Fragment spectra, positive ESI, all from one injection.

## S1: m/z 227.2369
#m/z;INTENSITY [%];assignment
55.0546;73;C4H7+
57.0702;40;C4H9+
67.0543;31;C5H7+
69.0700;100;C5H9+
71.0491;12;C4H7O+
71.0856;21;C5H11+
72.9372;22;
79.0543;27;
81.0699;39;C6H9+
83.0493;11;
83.0855;54;C6H11+
93.0699;19;
95.0856;36;C7H11+
97.0649;16;
97.1012;52;C7H13+
107.0854;22;
109.1012;18;C8H13+
111.1168;19;C8H15+
113.9638;52;
121.1012;20;
135.1167;18;
191.1793;12;
What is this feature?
Likely formula C15H30O ([M+H]+, ion C15H31O+). Likely class: Fatty Acyls. Eluted at 0.2 min.

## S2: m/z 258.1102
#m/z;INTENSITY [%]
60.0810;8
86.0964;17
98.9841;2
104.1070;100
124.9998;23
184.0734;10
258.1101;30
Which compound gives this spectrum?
No confident match or formula. Eluted at 0.6 min.

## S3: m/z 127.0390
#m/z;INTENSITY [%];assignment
53.0389;6;C4H5+ (C2H2O3 lost)
55.0182;5;C3H3O+ (C3H4O2 lost)
55.0546;7;C4H7+ (C2O3 lost)
56.0497;2;
57.0338;12;C3H5O+ (C3H2O2 lost)
57.0702;13;
59.0493;3;
67.0544;28;
69.0335;3;C4H5O+ (C2H2O2 lost)
69.0699;3;
71.0128;4;C3H3O2+ (C3H4O lost)
71.0492;12;C4H7O+ (C2O2 lost)
79.0542;7;
81.0336;12;C5H5O+ (CH2O2 lost)
81.0699;23;
85.0283;3;C4H5O2+ (C2H2O lost)
85.0648;8;
99.0442;4;C5H7O2+ (CO lost)
109.0285;7;C6H5O2+ (H2O lost)
109.0652;4;
109.1012;9;
127.0390;100;C6H7O3+ precursor
Identity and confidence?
The ion is C6H7O3+. Eluted at 0.2 min.

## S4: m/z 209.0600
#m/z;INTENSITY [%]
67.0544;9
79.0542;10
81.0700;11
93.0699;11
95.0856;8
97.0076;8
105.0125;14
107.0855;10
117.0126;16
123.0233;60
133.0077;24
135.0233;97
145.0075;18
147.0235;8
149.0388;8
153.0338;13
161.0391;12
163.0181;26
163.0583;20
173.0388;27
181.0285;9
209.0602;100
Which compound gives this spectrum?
Level 4: C14H9O2+. Eluted at 0.9 min.

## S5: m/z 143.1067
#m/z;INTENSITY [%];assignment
55.0182;22;C3H3O+ (C5H12O lost)
55.0546;100;C4H7+ (C4H8O2 lost)
57.0337;13;C3H5O+ (C5H10O lost)
57.0701;23;C4H9+ (C4H6O2 lost)
67.0544;8;C5H7+ (C3H8O2 lost)
69.0336;28;C4H5O+ (C4H10O lost)
69.0700;60;C5H9+ (C3H6O2 lost)
72.0809;25;
73.0284;67;C3H5O2+ (C5H10 lost)
79.0544;33;C6H7+ (C2H8O2 lost)
81.0699;22;C6H9+ (C2H6O2 lost)
83.0491;53;C5H7O+ (C3H8O lost)
83.0857;30;C6H11+ (C2H4O2 lost)
97.0285;19;
97.0648;23;C6H9O+ (C2H6O lost)
97.1013;26;C7H13+ (CH2O2 lost)
102.0914;24;
107.0857;17;C8H11+ (2 H2O lost)
125.0235;16;
125.0963;28;C8H13O+ (H2O lost)
128.0622;15;
143.1066;61;C8H15O2+ precursor
Best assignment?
The ion is C8H15O2+. Likely class: Lactones. Eluted at 0.1 min.

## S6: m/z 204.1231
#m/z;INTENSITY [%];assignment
60.0811;13;C3H10N+ protonated trimethylamine
85.0284;100;C4H5O2+ acylcarnitine marker
144.1019;3;C7H14NO2+ (C2H4O2 lost)
145.0495;9;C6H9O4+ (C3H9N lost)
158.1175;4;
204.1232;35;C9H18NO4+ precursor
What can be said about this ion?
Level 2: Acetylcarnitine | C9H17NO4 | [M+H]+ | CC(=O)OC(CC(=O)[O-])C[N+](C)(C)C Shorthand CAR 2:0. Eluted at 0.4 min.

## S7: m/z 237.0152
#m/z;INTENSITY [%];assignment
55.0546;7;
61.0109;52;C2H5S+
67.0542;7;
69.0699;9;
72.0808;7;
81.0699;10;
83.0855;7;
86.0059;15;C3H4NS+
93.0698;7;
95.0856;9;
107.0491;6;C7H7O+
120.0808;27;
121.1013;6;
135.1171;5;
146.0602;7;C9H8NO+ (CHNS2 lost)
152.0164;35;C7H6NOS+ (C3H3NS lost)
166.0865;5;
177.0117;65;C8H5N2OS+ (C2H4S lost)
191.0272;7;C9H7N2OS+ (CH2S lost)
193.9730;11;
219.2103;7;
237.0153;100;C10H9N2OS2+ precursor
What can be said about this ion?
Likely formula C10H8N2OS2 ([M+H]+, ion C10H9N2OS2+). Likely class: Benzothiazoles. Eluted at 0.6 min.
Candidates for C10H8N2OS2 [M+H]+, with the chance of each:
- 2-(4,5-dihydro-1,3-thiazol-2-yl)-1,3-benzothiazol-6-ol, Oc1ccc2nc(C3=NCCS3)sc2c1, p=33%
- 2-(4,5-dihydro-1,3-thiazol-2-yl)-1,2-benzothiazol-3-one, O=c1c2ccccc2sn1C1=NCCS1, p=7%
- 2-(4,5-dihydro-1,3-thiazol-2-yl)-1,3-benzothiazol-4-ol, Oc1cccc2sc(C3=NCCS3)nc12, p=3%
- something else, p=57%

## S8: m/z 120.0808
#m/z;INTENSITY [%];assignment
53.0390;1;
56.0498;7;C3H6N+ (C5H4 lost)
60.0446;1;
74.0601;11;
91.0542;3;C7H7+ (CH3N lost)
93.0699;10;C7H9+ (HCN lost)
95.0493;1;
102.0550;3;
102.0916;1;
103.0543;38;C8H7+ (NH3 lost)
118.0652;1;
120.0808;100;C8H10N+ precursor
Which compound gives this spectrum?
The ion is C8H10N+. Eluted at 0.4 min.

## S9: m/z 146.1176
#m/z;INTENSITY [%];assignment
69.0700;9;C5H9+ (C2H7NO2 lost)
72.0809;6;C4H10N+ (C3H6O2 lost)
86.0964;100;C5H12N+ (C2H4O2 lost)
91.0544;2;
100.0473;3;
100.0757;2;
118.0652;17;
146.1178;2;C7H16NO2+ precursor
Annotation?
The ion is C7H16NO2+. Likely class: Carboxylic acids and derivatives. Eluted at 0.8 min.

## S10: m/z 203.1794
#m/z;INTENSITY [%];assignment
55.0546;21;C4H7+
57.0702;12;C4H9+
67.0545;39;C5H7+
69.0700;12;C5H9+
79.0542;22;C6H7+
81.0699;35;C6H9+
83.0854;21;C6H11+
91.0543;88;C7H7+
93.0700;20;C7H9+
95.0856;37;C7H11+
105.0699;58;C8H9+ (C7H14 lost)
107.0855;22;C8H11+ (C7H12 lost)
109.1011;20;C8H13+ (C7H10 lost)
119.0855;68;C9H11+ (C6H12 lost)
121.1014;21;C9H13+ (C6H10 lost)
128.9510;22;
129.0701;12;
130.9666;11;
133.1012;52;C10H13+ (C5H10 lost)
147.1166;45;C11H15+ (C4H8 lost)
161.0964;12;
203.1799;100;C15H23+ precursor
What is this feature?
The ion is C15H23+. Eluted at 0.1 min.

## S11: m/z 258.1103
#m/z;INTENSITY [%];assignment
60.0810;8;C3H10N+
69.0699;2;
70.0653;11;
72.0807;6;
84.0807;7;
86.0965;33;C5H12N+
104.1071;100;C5H14NO+
124.9999;22;C2H6O4P+
146.9742;3;
184.0734;13;C5H15NO4P+ (C3H6O2 lost)
234.9523;5;
258.1104;30;C8H21NO6P+ precursor
What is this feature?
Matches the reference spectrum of Glycero-3-phosphocholine. Formula C8H21NO6P, ion [M]+, structure C[N+](C)(C)CCOP(=O)(O)OCC(O)CO. Eluted at 1.0 min.

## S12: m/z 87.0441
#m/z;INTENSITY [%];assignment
53.0026;3;C3HO+ (CH6O lost)
55.0180;1;
57.0338;1;
59.0494;17;C3H7O+ (CO lost)
69.0336;22;C4H5O+ (H2O lost)
69.0700;6;
69.9926;1;
70.0652;6;
72.0446;2;
87.0441;100;C4H7O2+ precursor
What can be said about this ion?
C4H7O2+ fits the precursor and fragments; [M+H]+ of C4H6O2. Structure not assigned. Eluted at 0.0 min.

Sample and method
Source: Mus musculus
Instrument: Q Exactive
Preparation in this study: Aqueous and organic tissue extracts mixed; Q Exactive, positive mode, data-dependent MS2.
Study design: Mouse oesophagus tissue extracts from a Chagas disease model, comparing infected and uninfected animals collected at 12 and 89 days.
Extract: aqueous and organic extracts mixed
Material: oesophagus tissue
Method: Q Exactive, positive mode, ddMS2
Project: Mice GIMap Oesophagus Positive
Accession: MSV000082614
